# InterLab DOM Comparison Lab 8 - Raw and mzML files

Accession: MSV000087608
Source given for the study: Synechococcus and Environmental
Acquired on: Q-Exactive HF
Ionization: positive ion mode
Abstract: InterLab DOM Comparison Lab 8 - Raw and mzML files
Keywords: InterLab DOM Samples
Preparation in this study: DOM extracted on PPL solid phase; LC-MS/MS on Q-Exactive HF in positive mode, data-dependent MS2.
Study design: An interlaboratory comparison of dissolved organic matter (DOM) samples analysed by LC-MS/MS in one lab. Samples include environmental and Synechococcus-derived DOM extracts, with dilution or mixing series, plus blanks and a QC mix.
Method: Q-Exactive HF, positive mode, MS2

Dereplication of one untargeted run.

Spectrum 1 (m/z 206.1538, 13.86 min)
100.1124 (Intensität 66) <C6H14N+>
107.0495 (Intensität 100) <C7H7O+ loss of C6H13N>
113.9639 (Intensität 2)
116.0531 (Intensität 4)
116.0708 (Intensität 3)
154.9902 (Intensität 2)
206.1540 (Intensität 37) <precursor>
Annotation: Ion C13H20NO+, likely [M+H]+ of C13H19NO; structure open.
Ranked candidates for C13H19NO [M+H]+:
  2-[(cyclohexylamino)methyl]phenol, Oc1ccccc1CNC1CCCCC1, p=0.46
  other, p=0.54

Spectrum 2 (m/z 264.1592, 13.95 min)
80.0148 (Intensität 4)
91.0547 (Intensität 6) <C7H7+>
100.1126 (Intensität 34) <C6H14N+>
119.0494 (Intensität 46) <C8H7O+>
137.0597 (Intensität 80) <C8H9O2+>
147.0199 (Intensität 4)
148.8746 (Intensität 4)
165.0546 (Intensität 100) <C9H9O3+ loss of C6H13N>
215.9240 (Intensität 4)
218.1535 (Intensität 21) <C14H20NO+ loss of CH2O2>
261.1065 (Intensität 5)
264.1591 (Intensität 22) <precursor>
Annotation: Ion C15H22NO3+, likely [M+H]+ of C15H21NO3; structure open.
Ranked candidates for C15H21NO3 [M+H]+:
  2-(cyclohexylamino)-2-(4-hydroxyphenyl)propanoic acid, CC(NC1CCCCC1)(C(=O)O)c1ccc(O)cc1, p=0.21
  other, p=0.79

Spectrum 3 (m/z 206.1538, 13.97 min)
83.0860 (Intensität 3)
100.1125 (Intensität 58) <C6H14N+>
107.0495 (Intensität 100) <C7H7O+ loss of C6H13N>
116.0531 (Intensität 2)
206.1539 (Intensität 37) <precursor>
Annotation: Ion C13H20NO+, likely [M+H]+ of C13H19NO; structure open.
Ranked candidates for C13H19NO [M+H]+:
  2-[(cyclohexylamino)methyl]phenol, Oc1ccccc1CNC1CCCCC1, p=0.46
  other, p=0.54

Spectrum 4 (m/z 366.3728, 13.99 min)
58.9480 (Intensität 3)
61.9134 (Intensität 3)
81.0708 (Intensität 3) <C6H9+>
88.0764 (Intensität 5) <C4H10NO+>
239.8521 (Intensität 3)
284.2946 (Intensität 54) <C18H38NO+ loss of C6H10>
301.6779 (Intensität 5)
366.3730 (Intensität 100) <precursor>
Annotation: The ion is C24H48NO+.
Ranked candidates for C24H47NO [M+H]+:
  N-cyclohexyloctadecanamide, CCCCCCCCCCCCCCCCCC(=O)NC1CCCCC1, p=0.20
  N-(3-ethylcyclobutyl)octadecanamide, CCCCCCCCCCCCCCCCCC(=O)NC1CC(CC)C1, p=0.07
  N-cyclohexyl-7-ethyl-2-pentylundecanamide, CCCCCC(CCCCC(CC)CCCC)C(=O)NC1CCCCC1, p=0.03
  other, p=0.70

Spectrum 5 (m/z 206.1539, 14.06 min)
100.1125 (Intensität 63) <C6H14N+>
107.0495 (Intensität 100) <C7H7O+ loss of C6H13N>
116.0529 (Intensität 3)
116.0708 (Intensität 3)
206.1539 (Intensität 43) <precursor>
Annotation: Ion C13H20NO+, likely [M+H]+ of C13H19NO; structure open.
Ranked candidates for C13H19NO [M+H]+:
  2-[(cyclohexylamino)methyl]phenol, Oc1ccccc1CNC1CCCCC1, p=0.46
  other, p=0.54

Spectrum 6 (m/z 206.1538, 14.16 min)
100.1125 (Intensität 61) <C6H14N+>
107.0495 (Intensität 100) <C7H7O+ loss of C6H13N>
116.0529 (Intensität 2)
116.0707 (Intensität 2)
206.1540 (Intensität 41) <precursor>
Annotation: Ion C13H20NO+, likely [M+H]+ of C13H19NO; structure open.
Ranked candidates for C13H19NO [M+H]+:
  2-[(cyclohexylamino)methyl]phenol, Oc1ccccc1CNC1CCCCC1, p=0.46
  other, p=0.54

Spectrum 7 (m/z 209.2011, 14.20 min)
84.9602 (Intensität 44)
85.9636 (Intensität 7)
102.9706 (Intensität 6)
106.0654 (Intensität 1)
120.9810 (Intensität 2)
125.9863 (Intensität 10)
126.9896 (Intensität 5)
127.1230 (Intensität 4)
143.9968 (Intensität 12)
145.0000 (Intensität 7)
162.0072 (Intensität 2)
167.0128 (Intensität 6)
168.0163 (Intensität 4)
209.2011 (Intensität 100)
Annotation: Unassigned.

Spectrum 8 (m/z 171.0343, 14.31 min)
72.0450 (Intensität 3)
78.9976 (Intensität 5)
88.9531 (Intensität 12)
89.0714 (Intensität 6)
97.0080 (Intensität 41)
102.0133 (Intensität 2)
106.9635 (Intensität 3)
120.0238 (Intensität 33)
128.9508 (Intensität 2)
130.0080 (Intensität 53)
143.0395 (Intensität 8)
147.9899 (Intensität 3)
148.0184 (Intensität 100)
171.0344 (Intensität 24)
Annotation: Unknown.

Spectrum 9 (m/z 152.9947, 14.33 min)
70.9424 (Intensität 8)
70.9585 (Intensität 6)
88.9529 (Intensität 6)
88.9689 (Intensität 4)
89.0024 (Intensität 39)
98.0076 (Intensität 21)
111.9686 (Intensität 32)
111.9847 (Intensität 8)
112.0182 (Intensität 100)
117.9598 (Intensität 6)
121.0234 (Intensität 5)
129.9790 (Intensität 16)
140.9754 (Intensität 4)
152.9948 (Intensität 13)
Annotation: Unassigned.

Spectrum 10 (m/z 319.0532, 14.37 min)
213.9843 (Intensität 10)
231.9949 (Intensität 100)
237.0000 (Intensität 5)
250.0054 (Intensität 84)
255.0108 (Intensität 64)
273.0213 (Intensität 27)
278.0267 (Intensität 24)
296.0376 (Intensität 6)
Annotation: No confident match or formula.

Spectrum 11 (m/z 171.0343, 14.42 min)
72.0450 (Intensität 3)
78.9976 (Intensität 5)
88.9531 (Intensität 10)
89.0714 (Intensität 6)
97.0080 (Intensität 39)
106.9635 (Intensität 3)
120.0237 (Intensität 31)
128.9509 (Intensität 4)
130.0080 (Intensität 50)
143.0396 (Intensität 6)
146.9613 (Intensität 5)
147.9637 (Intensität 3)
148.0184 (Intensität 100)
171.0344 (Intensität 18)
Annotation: Unassigned.

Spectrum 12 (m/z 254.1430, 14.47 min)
144.9556 (Intensität 2)
185.7766 (Intensität 2)
198.0807 (Intensität 100) <C7H12N5S+ loss of C4H8>
221.1506 (Intensität 18)
230.8909 (Intensität 3)
254.1430 (Intensität 90) <precursor>
Annotation: Best structure, with high confidence: Irgarol, CSc1nc(NC2CC2)nc(NC(C)(C)C)n1 (C11H19N5S, [M+H]+).
Ranked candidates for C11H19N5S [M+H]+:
  Irgarol, CSc1nc(NC2CC2)nc(NC(C)(C)C)n1, p=0.98
  other, p=0.02

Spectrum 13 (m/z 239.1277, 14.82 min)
133.1012 (Intensität 25) <C10H13+>
147.1168 (Intensität 18) <C11H15+ loss of C2H4O4>
161.0962 (Intensität 25) <C11H13O+ loss of C2H6O3>
163.0751 (Intensität 27) <C10H11O2+ loss of C3H8O2>
165.0911 (Intensität 22) <C10H13O2+ loss of C3H6O2>
175.1119 (Intensität 31) <C12H15O+ loss of CH2O2 + H2O>
179.1064 (Intensität 45) <C11H15O2+ loss of C2H4O2>
193.1221 (Intensität 42) <C12H17O2+ loss of CH2O2>
203.1067 (Intensität 28) <C13H15O2+ loss of 2 H2O>
207.1016 (Intensität 20) <C12H15O3+ loss of CH4O>
207.1381 (Intensität 20)
221.1172 (Intensität 61) <C13H17O3+ loss of H2O>
221.1536 (Intensität 31)
239.1276 (Intensität 100) <precursor>
Annotation: The ion is C13H19O4+.

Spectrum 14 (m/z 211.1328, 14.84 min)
95.0497 (Intensität 37) <C6H7O+>
109.1015 (Intensität 34) <C8H13+>
119.0859 (Intensität 41) <C9H11+ loss of C3H8O3>
123.0806 (Intensität 38) <C8H11O+ loss of C4H8O2>
133.1013 (Intensität 53) <C10H13+ loss of C2H6O3>
147.1169 (Intensität 45) <C11H15+ loss of CH2O2 + H2O>
149.0597 (Intensität 38) <C9H9O2+ loss of C3H10O>
151.0754 (Intensität 65) <C9H11O2+ loss of C3H8O>
151.1119 (Intensität 58) <C10H15O+ loss of C2H4O2>
165.0911 (Intensität 67) <C10H13O2+ loss of C2H6O>
175.1115 (Intensität 34) <C12H15O+ loss of 2 H2O>
179.1067 (Intensität 45) <C11H15O2+ loss of CH4O>
193.1224 (Intensität 71) <C12H17O2+ loss of H2O>
211.1328 (Intensität 100) <precursor>
Annotation: Ion C12H19O3+, likely [M+H]+ of C12H18O3; structure open.

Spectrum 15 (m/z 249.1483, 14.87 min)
105.0703 (Intensität 13) <C8H9+>
133.1014 (Intensität 13) <C10H13+>
147.0807 (Intensität 13) <C10H11O+>
161.0961 (Intensität 25) <C11H13O+ loss of C4H8O2>
175.1121 (Intensität 13) <C12H15O+ loss of C3H6O2>
189.0913 (Intensität 27) <C12H13O2+ loss of C3H8O>
189.1275 (Intensität 15) <C13H17O+ loss of C2H4O2>
203.1069 (Intensität 29) <C13H15O2+ loss of C2H6O>
203.1431 (Intensität 20) <C14H19O+ loss of CH2O2>
204.1021 (Intensität 14)
225.9151 (Intensität 21)
231.1018 (Intensität 23)
231.1382 (Intensität 38) <C15H19O2+ loss of H2O>
249.1479 (Intensität 100) <precursor>
Annotation: The ion is C15H21O3+.

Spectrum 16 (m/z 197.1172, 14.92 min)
57.0706 (Intensität 10)
93.0703 (Intensität 6) <C7H9+>
95.0860 (Intensität 7) <C7H11+>
107.0858 (Intensität 17) <C8H11+ loss of C3H6O3>
119.0857 (Intensität 7) <C9H11+ loss of C2H6O3>
133.1012 (Intensität 18) <C10H13+ loss of CH2O2 + H2O>
135.1168 (Intensität 34) <C10H15+ loss of CH2O3>
137.0597 (Intensität 7) <C8H9O2+ loss of C3H8O>
137.0961 (Intensität 12) <C9H13O+ loss of C2H4O2>
151.1117 (Intensität 8) <C10H15O+ loss of CH2O2>
161.0961 (Intensität 18) <C11H13O+ loss of 2 H2O>
165.0909 (Intensität 7)
179.1065 (Intensität 80) <C11H15O2+ loss of H2O>
197.1171 (Intensität 100) <precursor>
Annotation: Level 2: Loliolide | C11H16O3 | [M+H]+ | C1C(O)CC(C)(C)C2=CC(=O)OC12C

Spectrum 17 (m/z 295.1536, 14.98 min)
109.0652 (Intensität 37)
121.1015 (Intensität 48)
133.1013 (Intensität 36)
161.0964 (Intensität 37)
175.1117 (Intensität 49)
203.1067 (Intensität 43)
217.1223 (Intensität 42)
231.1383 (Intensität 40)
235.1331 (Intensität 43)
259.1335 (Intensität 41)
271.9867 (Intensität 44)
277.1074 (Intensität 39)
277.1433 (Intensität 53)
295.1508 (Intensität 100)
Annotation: No annotation.

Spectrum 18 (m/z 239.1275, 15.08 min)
109.0650 (Intensität 18) <C7H9O+>
123.0806 (Intensität 22) <C8H11O+>
133.1012 (Intensität 30) <C10H13+>
137.0960 (Intensität 25) <C9H13O+>
151.1114 (Intensität 18) <C10H15O+ loss of C3H4O3>
161.0960 (Intensität 30) <C11H13O+ loss of C2H6O3>
163.0751 (Intensität 36) <C10H11O2+ loss of C3H8O2>
175.1116 (Intensität 26) <C12H15O+ loss of CH2O2 + H2O>
179.1066 (Intensität 48) <C11H15O2+ loss of C2H4O2>
193.1221 (Intensität 37) <C12H17O2+ loss of CH2O2>
203.1065 (Intensität 18) <C13H15O2+ loss of 2 H2O>
221.1170 (Intensität 52) <C13H17O3+ loss of H2O>
221.1534 (Intensität 23)
239.1275 (Intensität 100) <precursor>
Annotation: Ion C13H19O4+, likely [M+H]+ of C13H18O4; structure open.

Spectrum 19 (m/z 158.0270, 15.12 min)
53.0393 (Intensität 9) <C4H5+>
77.0392 (Intensität 10) <C6H5+ loss of H3NO2S>
81.0340 (Intensität 3)
95.0496 (Intensität 100) <C6H7O+ loss of HNOS>
97.0080 (Intensität 12)
105.0451 (Intensität 29)
106.9923 (Intensität 21)
111.9686 (Intensität 2)
125.0026 (Intensität 48)
141.0004 (Intensität 80) <C6H5O2S+ loss of NH3>
Annotation: The ion is C6H8NO2S+. Likely class: Benzene and substituted derivatives.

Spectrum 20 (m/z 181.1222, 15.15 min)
93.0704 (Intensität 4) <C7H9+ loss of C4H8O2>
95.0860 (Intensität 4) <C7H11+ loss of C4H6O2>
107.0859 (Intensität 8) <C8H11+ loss of C3H6O2>
111.9687 (Intensität 14)
116.9721 (Intensität 7)
121.1014 (Intensität 10) <C9H13+ loss of C2H4O2>
129.9790 (Intensität 8)
135.0806 (Intensität 5) <C9H11O+ loss of C2H6O>
135.1169 (Intensität 15) <C10H15+ loss of CH2O2>
139.0753 (Intensität 4) <C8H11O2+ loss of C3H6>
139.9879 (Intensität 4)
157.9738 (Intensität 6)
163.1117 (Intensität 14) <C11H15O+ loss of H2O>
181.1223 (Intensität 100) <precursor>
Annotation: The ion is C11H17O2+.
Ranked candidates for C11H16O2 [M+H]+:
  Dihydroactinidiolide, CC1(C)CCCC2(C)OC(=O)C=C12, p=0.35
  other, p=0.65
